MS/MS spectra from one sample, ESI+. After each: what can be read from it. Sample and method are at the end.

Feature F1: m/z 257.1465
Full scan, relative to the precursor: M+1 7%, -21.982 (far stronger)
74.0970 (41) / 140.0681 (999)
The ion is C10H22N2NaO4+. Class: Carboxylic acids and derivatives. Observed at 289 s. Energy setting: 35.

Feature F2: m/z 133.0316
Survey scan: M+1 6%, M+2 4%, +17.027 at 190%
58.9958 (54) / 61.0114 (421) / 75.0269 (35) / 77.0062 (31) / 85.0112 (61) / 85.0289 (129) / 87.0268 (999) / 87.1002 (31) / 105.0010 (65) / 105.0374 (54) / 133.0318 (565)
The ion is C5H9O2S+. Class: Lactones. Observed at 304 s. Energy setting: 35.

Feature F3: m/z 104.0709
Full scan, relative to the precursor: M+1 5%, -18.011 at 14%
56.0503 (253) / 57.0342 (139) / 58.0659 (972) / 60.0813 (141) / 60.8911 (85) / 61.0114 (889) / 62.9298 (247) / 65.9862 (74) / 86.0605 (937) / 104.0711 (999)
C4H10NO2+; most likely C4H9NO2 as [M+H]+. No structure assigned. Observed at 314 s. Energy setting: 35.
Ranked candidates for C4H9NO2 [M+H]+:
- 3-aminoisobutanoic acid, CC(CN)C(=O)O: 0.29
- something else: 0.71

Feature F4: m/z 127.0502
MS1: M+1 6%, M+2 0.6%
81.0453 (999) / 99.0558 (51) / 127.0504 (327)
The ion is C5H7N2O2+. Observed at 334 s. Energy setting: 35.
Ranked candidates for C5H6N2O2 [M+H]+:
- 1-Imidazoleacetic acid, O=C(O)Cn1ccnc1: 0.11
- 4-imidazoleacetic acid, O=C(O)Cc1cnc[nH]1: 0.11
- something else: 0.78

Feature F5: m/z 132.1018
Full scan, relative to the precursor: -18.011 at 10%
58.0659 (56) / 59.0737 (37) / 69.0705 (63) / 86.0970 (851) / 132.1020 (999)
C6H14NO2+; most likely C6H13NO2 as [M+H]+. No structure assigned. Class: Carboxylic acids and derivatives. Observed at 297 s. Energy setting: 35.
Ranked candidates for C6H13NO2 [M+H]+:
- Isoleucine, CCC(C)C(N)C(=O)O: 0.36
- something else: 0.64

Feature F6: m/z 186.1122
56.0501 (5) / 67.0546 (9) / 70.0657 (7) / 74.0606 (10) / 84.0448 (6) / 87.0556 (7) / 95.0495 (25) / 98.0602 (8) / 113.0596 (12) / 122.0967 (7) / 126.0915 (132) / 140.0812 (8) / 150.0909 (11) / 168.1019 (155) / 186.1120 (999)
C9H16NO3+; most likely C9H15NO3 as [M+H]+. No structure assigned. Observed at 282 s. Energy setting: 35.
Ranked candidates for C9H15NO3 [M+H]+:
- Ecgonine, CN1C2CCC1C(C(=O)O)C(O)C2: 0.38
- 2-[(1R,5S)-3-oxa-9-azabicyclo[3.3.1]nonan-7-yl]acetic acid, O=C(O)CC1CC2COCC(C1)N2: 0.06
- something else: 0.56

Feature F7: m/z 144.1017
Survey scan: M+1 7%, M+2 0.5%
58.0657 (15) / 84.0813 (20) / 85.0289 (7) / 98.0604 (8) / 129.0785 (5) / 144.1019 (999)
The ion is C7H14NO2+. Observed at 279 s. Energy setting: 35.

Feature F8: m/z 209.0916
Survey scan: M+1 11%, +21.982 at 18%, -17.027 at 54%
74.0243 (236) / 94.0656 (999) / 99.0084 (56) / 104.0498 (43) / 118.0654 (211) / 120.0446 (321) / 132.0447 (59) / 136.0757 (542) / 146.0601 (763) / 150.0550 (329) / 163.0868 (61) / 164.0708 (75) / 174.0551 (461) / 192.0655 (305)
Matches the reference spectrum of Kynurenine. Formula C10H12N2O3, ion [M+H]+, structure Nc1ccccc1C(=O)CC(N)C(=O)O. Compound class: Organic oxygen compounds > Organooxygen compounds. Observed at 273 s. Energy setting: 35.

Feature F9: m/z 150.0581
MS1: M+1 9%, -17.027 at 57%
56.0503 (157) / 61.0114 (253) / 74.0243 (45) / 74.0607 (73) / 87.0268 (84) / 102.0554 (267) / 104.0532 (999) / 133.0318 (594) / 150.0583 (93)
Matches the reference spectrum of Methionine. Formula C5H11NO2S, ion [M+H]+, structure CSCCC(N)C(=O)O. Belongs to Organic acids and derivatives > Carboxylic acids and derivatives. Observed at 301 s. Energy setting: 35.

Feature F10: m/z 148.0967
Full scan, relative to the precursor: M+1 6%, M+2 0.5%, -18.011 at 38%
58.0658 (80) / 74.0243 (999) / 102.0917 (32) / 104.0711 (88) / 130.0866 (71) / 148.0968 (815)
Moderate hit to Hydroxyisoleucine, CC(O)C(C)C(N)C(=O)O; C6H13NO3 as [M+H]+. The formula is firmer than the structure. (Carboxylic acids and derivatives). Observed at 324 s. Energy setting: 35.

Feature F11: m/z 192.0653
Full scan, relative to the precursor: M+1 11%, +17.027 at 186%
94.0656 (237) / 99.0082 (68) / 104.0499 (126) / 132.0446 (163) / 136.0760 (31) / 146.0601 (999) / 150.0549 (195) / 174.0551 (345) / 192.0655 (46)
The ion is C10H10NO3+. Observed at 273 s. Energy setting: 35.

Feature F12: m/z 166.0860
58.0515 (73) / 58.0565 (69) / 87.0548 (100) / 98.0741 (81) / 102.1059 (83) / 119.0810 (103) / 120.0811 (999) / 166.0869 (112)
C9H12NO2+; most likely C9H11NO2 as [M+H]+. No structure assigned. Observed at 279 s. Energy setting: 35.
Ranked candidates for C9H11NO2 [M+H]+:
- Phenylalanine, NC(Cc1ccccc1)C(=O)O: 0.17
- something else: 0.83

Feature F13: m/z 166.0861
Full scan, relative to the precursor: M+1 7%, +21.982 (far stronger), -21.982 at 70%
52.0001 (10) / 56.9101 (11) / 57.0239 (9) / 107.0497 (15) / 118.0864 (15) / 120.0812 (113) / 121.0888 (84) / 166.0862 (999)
C9H12NO2+; most likely C9H11NO2 as [M+H]+. No structure assigned. Observed at 307 s. Energy setting: 35.
Ranked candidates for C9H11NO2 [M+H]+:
- Phenylalanine, NC(Cc1ccccc1)C(=O)O: 0.18
- something else: 0.82

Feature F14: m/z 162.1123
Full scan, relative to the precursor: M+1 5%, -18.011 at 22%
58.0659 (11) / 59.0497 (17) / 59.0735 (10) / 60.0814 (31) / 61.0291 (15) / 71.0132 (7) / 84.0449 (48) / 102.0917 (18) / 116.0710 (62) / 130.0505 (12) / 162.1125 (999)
The ion is C7H16NO3+. Observed at 314 s. Energy setting: 35.

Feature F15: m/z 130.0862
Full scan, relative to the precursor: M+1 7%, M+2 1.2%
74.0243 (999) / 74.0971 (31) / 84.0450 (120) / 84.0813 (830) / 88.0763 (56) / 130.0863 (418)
The ion is C6H12NO2+. Class: Carboxylic acids and derivatives. Observed at 324 s. Energy setting: 35.

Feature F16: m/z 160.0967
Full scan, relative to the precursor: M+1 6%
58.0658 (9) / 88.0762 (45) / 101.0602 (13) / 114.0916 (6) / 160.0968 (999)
The ion is C7H14NO3+. Observed at 331 s. Energy setting: 35.

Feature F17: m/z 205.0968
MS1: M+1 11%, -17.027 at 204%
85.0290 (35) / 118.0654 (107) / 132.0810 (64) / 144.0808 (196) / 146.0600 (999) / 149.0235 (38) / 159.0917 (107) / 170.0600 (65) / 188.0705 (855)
Tryptophan, C11H12N2O2, [M+H]+, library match (level 2). SMILES NC(Cc1c[nH]c2ccccc12)C(=O)O The spectrum does not separate it from O=C(O)CNCc1c[nH]c2ccccc12. (Organoheterocyclic compounds > Indoles and derivatives). Observed at 307 s. Energy setting: 35.

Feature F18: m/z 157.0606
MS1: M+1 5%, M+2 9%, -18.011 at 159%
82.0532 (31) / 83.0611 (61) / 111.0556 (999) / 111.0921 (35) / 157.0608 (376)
C6H9N2O3+; most likely C6H8N2O3 as [M+H]+. No structure assigned. Observed at 321 s. Energy setting: 35.
Ranked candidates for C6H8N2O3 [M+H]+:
- O=C(O)C(O)Cc1c[nH]cn1: 0.35
- 2-(5-hydroxy-3-methylimidazol-4-yl)acetic acid, Cn1cnc(O)c1CC(=O)O: 0.04
- 2-hydroxy-2-(3-methylimidazol-4-yl)acetic acid, Cn1cncc1C(O)C(=O)O: 0.04
- something else: 0.57

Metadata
Sample origin: Mus musculus
MS platform: Thermo Q Exactive Orbitrap
Preparation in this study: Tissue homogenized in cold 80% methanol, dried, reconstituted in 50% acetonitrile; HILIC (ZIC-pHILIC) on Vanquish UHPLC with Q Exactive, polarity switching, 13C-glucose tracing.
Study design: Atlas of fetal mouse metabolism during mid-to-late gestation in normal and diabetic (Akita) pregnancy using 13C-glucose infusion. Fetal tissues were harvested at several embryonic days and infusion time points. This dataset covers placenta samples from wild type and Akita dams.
Run details: genotype: wild type; method: HILIC, polarity switching, 13C-glucose tracing; material: placenta; chromatography: HILIC; SeQuant ZIC-HILIC (150 x 2.1mm,5um)
Project: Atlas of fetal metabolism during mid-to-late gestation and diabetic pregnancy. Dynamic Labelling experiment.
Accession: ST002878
